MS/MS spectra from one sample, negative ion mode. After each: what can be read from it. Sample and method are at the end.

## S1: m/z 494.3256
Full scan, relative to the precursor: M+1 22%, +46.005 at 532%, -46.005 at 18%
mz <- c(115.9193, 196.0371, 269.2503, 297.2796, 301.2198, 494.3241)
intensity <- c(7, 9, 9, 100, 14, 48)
ann <- c(NA, "C5H11NO5P-", NA, "C19H37O2- loss of C5H12NO5P", NA, "precursor")
ID: lysophosphatidylethanolamine; LPE 19:0; C24H50NO7P; [M-H]-. Observed at 3.8 min. Energy setting: 25.

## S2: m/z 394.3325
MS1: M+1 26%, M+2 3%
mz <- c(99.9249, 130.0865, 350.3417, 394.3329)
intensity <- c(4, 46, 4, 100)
ann <- c(NA, "C6H12NO2-", "C23H44NO- loss of CO2", "precursor")
ID: Likely formula C24H45NO3 ([M-H]-, ion C24H44NO3-). Class: Carboxylic acids and derivatives. Observed at 3.9 min. Energy setting: 25.

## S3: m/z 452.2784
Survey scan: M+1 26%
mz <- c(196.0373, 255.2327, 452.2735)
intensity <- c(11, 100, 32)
ann <- c("C5H11NO5P-", "C16H31O2- loss of C5H12NO5P", "precursor")
ID: Level 3: LPE 16:0 | C21H44NO7P | [M-H]-. Branching and the place of the chain on the backbone are not determined. Observed at 3.9 min. Energy setting: 25.

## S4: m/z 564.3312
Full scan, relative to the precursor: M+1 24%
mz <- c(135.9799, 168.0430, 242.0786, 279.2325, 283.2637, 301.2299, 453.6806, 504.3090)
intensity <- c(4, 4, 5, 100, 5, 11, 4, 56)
ann <- c("C2H3NO4P-", "C4H11NO4P-", NA, "C18H31O2-", "C18H35O2-", NA, NA, "C25H47NO7P- loss of C2H4O2")
ID: LPC 18:2, C26H50NO7P, [M+HCOO]-; lysophosphatidylcholine by its class-specific fragments. Double-bond position and branching are not determined. Observed at 3.9 min. Energy setting: 25.

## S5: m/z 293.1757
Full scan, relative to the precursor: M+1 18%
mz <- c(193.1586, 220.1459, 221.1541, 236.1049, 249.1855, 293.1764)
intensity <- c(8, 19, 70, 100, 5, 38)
ann <- c("C13H21O- loss of C4H4O3", "C14H20O2-•", "C14H21O2- loss of C3H4O2", "C13H16O4-•", "C16H25O2- loss of CO2", "precursor")
ID: Composition C17H25O4-; not identified further. Observed at 3.9 min. Energy setting: 25.

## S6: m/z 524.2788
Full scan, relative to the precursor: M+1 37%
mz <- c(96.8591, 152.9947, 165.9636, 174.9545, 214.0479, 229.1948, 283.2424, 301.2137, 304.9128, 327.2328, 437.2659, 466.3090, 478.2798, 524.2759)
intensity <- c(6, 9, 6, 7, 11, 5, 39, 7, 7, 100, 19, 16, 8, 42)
ann <- c(NA, NA, NA, NA, "C5H13NO6P-", NA, "C21H31-", NA, NA, "C22H31O2- loss of C5H12NO5P", NA, NA, NA, "precursor")
ID: lysophosphatidylethanolamine; LPE 22:6; C27H44NO7P; [M-H]-. Observed at 4.0 min. Energy setting: 25.

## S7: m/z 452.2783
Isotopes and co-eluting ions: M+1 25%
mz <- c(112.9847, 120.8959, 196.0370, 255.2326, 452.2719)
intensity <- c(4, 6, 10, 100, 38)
ann <- c(NA, NA, "C5H11NO5P-", "C16H31O2- loss of C5H12NO5P", NA)
ID: [M-H]- of LPE 16:0, C21H44NO7P (rule-based lipid annotation). Branching and the place of the chain on the backbone are not determined. Observed at 4.0 min. Energy setting: 25.

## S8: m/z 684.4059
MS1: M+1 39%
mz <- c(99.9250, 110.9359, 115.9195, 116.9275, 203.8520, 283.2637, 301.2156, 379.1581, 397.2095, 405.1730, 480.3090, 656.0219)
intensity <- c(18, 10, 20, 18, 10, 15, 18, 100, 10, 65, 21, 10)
ann <- c(NA, NA, NA, NA, NA, "C18H35O2-", "C13H26FN6O-", NA, "C24H27F2N2O-", NA, NA, NA)
ID: Ion C36H52F2N7O4-; neutral C36H53F2N7O4, RDBE 13; structure open. Observed at 4.0 min. Energy setting: 25.

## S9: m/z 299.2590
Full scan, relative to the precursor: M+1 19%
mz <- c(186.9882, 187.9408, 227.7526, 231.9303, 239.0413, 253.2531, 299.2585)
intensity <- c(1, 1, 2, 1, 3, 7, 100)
ann <- c(NA, NA, NA, NA, NA, "C17H33O- loss of CH2O2", "precursor")
ID: Composition C18H35O3-; not identified further. Class: Fatty Acyls. Observed at 4.0 min. Energy setting: 25.

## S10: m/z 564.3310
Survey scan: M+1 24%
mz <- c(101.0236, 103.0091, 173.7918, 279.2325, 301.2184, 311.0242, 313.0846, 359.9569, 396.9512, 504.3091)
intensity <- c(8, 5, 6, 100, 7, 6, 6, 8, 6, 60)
ann <- c("C4H5O3-", NA, NA, "C18H31O2-", NA, NA, NA, NA, NA, "C25H47NO7P- loss of C2H4O2")
ID: Fragments are those of a lysophosphatidylcholine. Mass fits LPC 18:2, C26H50NO7P, as [M+HCOO]-. The chain is known only by its carbons and double bonds. Observed at 4.0 min. Energy setting: 25.

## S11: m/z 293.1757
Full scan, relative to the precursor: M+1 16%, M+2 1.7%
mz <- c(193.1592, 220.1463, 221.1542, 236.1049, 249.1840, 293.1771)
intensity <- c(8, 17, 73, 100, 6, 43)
ann <- c("C13H21O- loss of C4H4O3", "C14H20O2-•", "C14H21O2- loss of C3H4O2", "C13H16O4-•", NA, "precursor")
ID: Likely formula C17H26O4 ([M-H]-, ion C17H25O4-). Observed at 4.0 min. Energy setting: 25.
Candidates for C17H26O4 [M-H]-, with the chance of each: CC(C)(C)C1=CC(O)(CCC(=O)O)C=C(C(C)(C)C)C1=O, p=0.36; CCOC(=O)C1=CC(O)(C(C)(C)C)C(=O)C(C(C)(C)C)=C1, p=0.04; (3,5-ditert-butyl-4-hydroxyphenyl) 3-hydroxypropanoate, CC(C)(C)c1cc(OC(=O)CCO)cc(C(C)(C)C)c1O, p=0.04; not listed, p=0.56

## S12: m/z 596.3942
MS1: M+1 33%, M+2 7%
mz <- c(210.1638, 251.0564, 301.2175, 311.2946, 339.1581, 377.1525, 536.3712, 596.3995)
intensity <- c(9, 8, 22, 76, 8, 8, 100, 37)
ann <- c(NA, "C12H11O6-", "C20H29O2-", "C20H39O2-", "C14H28O7P-", NA, "C27H55NO7P- loss of C2H4O2", "precursor")
ID: Fragments are those of a lysophosphatidylcholine. Mass fits LPC 20:0, C28H58NO7P, as [M+HCOO]-. The spectrum gives chain length, not branching or attachment site. Observed at 4.1 min. Energy setting: 25.

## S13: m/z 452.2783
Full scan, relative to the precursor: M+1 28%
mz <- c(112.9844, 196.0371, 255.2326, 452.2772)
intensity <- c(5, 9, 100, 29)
ann <- c(NA, "C5H11NO5P-", "C16H31O2- loss of C5H12NO5P", "precursor")
ID: LPE 16:0, C21H44NO7P, [M-H]-; lysophosphatidylethanolamine by its class-specific fragments. The spectrum gives chain length, not branching or attachment site. Observed at 4.1 min. Energy setting: 25.

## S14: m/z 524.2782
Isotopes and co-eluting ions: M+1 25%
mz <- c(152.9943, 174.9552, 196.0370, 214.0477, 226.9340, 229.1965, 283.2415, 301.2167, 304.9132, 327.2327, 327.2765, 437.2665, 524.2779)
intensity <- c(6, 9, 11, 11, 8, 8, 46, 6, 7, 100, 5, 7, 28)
ann <- c(NA, NA, "C5H11NO5P-", "C5H13NO6P-", NA, "C17H25-", NA, "C20H29O2-", NA, "C22H31O2- loss of C5H12NO5P", NA, NA, "precursor")
ID: Lipid: LPE 22:6 (C27H44NO7P, [M-H]-). Double-bond position and branching are not determined. Observed at 4.1 min. Energy setting: 25.

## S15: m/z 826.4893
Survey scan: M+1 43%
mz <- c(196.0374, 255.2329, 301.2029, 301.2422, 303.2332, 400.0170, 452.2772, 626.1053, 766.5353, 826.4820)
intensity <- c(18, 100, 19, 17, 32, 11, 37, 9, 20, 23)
ann <- c("C5H11NO5P-", "C16H31O2-", NA, NA, "C20H31O2-", NA, "C21H43NO7P-", NA, NA, "precursor")
ID: Composition C43H73NO12P-; not identified further. Observed at 4.1 min. Energy setting: 25.

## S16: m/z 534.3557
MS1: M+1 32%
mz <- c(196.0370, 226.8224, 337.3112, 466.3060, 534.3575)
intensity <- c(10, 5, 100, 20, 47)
ann <- c("C5H11NO5P-", NA, "C22H41O2- loss of C5H12NO5P", NA, "precursor")
ID: [M-H]- of LPE 22:1, C27H54NO7P (rule-based lipid annotation). The chain is known only by its carbons and double bonds. Observed at 4.2 min. Energy setting: 25.

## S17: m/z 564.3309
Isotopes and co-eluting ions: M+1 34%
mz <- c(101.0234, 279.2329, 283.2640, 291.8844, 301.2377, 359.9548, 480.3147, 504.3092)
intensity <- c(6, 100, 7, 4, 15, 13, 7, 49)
ann <- c("C4H5O3-", "C18H31O2-", "C18H35O2-", NA, "C17H33O4-", NA, NA, "C25H47NO7P- loss of C2H4O2")
ID: LPC 18:2, C26H50NO7P, [M+HCOO]-; lysophosphatidylcholine by its class-specific fragments. Observed at 4.2 min. Energy setting: 25.

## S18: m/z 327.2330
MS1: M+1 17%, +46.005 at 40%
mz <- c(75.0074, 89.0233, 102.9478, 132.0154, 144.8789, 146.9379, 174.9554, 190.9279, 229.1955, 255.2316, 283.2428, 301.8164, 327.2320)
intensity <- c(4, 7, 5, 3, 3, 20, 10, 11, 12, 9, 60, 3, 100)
ann <- c(NA, NA, NA, NA, NA, NA, NA, NA, "C17H25- loss of C5H6O2", NA, "C21H31- loss of CO2", NA, "precursor")
ID: Composition C22H31O2-; not identified further. Class: Fatty Acyls. Possibly formed in the source. Observed at 4.2 min. Energy setting: 25.

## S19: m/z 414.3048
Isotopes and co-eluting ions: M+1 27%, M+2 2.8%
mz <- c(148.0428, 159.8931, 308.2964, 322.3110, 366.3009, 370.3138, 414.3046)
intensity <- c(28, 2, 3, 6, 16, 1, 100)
ann <- c("C5H10NO2S-", NA, "C20H38NO- loss of C3H6O2S", "C21H40NO- loss of C2H4O2S", "C22H40NO3- loss of CH4S", "C22H44NOS- loss of CO2", "precursor")
ID: [M-H]- of C23H45NO3S: N-Stearoyl Methionine, CCCCCCCCCCCCCCCCCC(=O)NC(CCSC)C(=O)O, or an isomer much like it. Class: Carboxylic acids and derivatives. Observed at 4.2 min. Energy setting: 25.
Candidates for C23H45NO3S [M-H]-, with the chance of each: N-Stearoyl Methionine, CCCCCCCCCCCCCCCCCC(=O)NC(CCSC)C(=O)O, p=0.90; not listed, p=0.10

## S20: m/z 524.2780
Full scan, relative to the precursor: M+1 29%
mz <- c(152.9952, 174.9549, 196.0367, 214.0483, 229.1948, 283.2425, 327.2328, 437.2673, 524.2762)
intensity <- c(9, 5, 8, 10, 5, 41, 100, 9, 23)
ann <- c("C3H6O5P-", NA, NA, "C5H13NO6P-", NA, "C21H31-", "C22H31O2- loss of C5H12NO5P", NA, "precursor")
ID: Level 3: LPE 22:6 | C27H44NO7P | [M-H]-. Observed at 4.3 min. Energy setting: 25.

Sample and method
Instrument: Thermo Q Exactive Plus Orbitrap
Method: negative mode, reversed phase C18
Run type: pooled QC
Sample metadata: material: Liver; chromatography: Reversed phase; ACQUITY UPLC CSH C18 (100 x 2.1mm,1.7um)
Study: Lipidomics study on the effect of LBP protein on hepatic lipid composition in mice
